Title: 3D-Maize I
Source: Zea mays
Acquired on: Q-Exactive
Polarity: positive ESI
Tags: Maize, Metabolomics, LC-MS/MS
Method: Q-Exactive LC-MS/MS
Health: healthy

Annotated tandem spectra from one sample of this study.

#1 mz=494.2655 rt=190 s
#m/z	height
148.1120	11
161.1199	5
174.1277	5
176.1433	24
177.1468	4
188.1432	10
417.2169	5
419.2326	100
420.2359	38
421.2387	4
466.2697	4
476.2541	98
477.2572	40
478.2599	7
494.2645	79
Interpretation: [M+H]+ of Paraherquamide (C28H35N3O5); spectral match. CN1C(=O)C23CC4C1(CN2CCC3(C)O)CC1(C(=O)Nc2c1ccc1c2OC=CC(C)(C)O1)C4(C)C Stereochemistry is not determined.
Peak assignments: 494.2645: C28H36N3O5+ (precursor); 476.2541: C28H34N3O4+ loss of H2O; 419.2326: C26H31N2O3+ loss of C2H5NO2; 417.2169: C26H29N2O3+ loss of C2H7NO2; 188.1432: C13H18N+; 176.1433: C12H18N+; 174.1277: C12H16N+; 148.1120: C10H14N+

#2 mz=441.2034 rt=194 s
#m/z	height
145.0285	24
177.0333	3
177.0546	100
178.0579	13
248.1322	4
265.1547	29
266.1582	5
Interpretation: C24H28N2O6, seen as [M+H]+. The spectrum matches Diferuloyl putrescine, COc1cc(C=CC(=O)NCCCCNC(=O)C=Cc2ccc(O)c(OC)c2)ccc1O (MSI level 2).
Peak assignments: 265.1547: C14H21N2O3+ (piece *NCCCCNC(=O)C=Cc1ccc(O)c(OC)c1); 177.0546: C10H9O3+ feruloyl acylium; 145.0285: C9H5O2+

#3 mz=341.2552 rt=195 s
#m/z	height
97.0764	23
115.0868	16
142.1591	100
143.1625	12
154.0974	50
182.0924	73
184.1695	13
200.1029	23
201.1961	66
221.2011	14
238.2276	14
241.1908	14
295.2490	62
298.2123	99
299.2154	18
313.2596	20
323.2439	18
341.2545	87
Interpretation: Formula only (level 4): C17H32N4O3, [M+H]+.
Peak assignments: 341.2545: C17H33N4O3+ (precursor); 323.2439: C17H31N4O2+ loss of H2O; 313.2596: C16H33N4O2+ loss of CO; 298.2123: C15H28N3O3+ loss of C2H5N; 295.2490: C16H31N4O+ loss of CH2O2; 241.1908: C13H25N2O2+ loss of C4H8N2O; 238.2276: C14H28N3+ loss of C3H5NO3; 221.2011: C14H25N2+ loss of C3H8N2O3; 201.1961: C11H25N2O+ loss of C6H8N2O2; 200.1029: C8H14N3O3+ loss of C9H19N; 184.1695: C11H22NO+ loss of C6H11N3O2; 182.0924: C8H12N3O2+ loss of C9H21NO; 154.0974: C7H12N3O+ loss of C10H21NO2; 142.1591: C9H20N+ loss of C8H13N3O3; 115.0868: C5H11N2O+; 97.0764: C5H9N2+
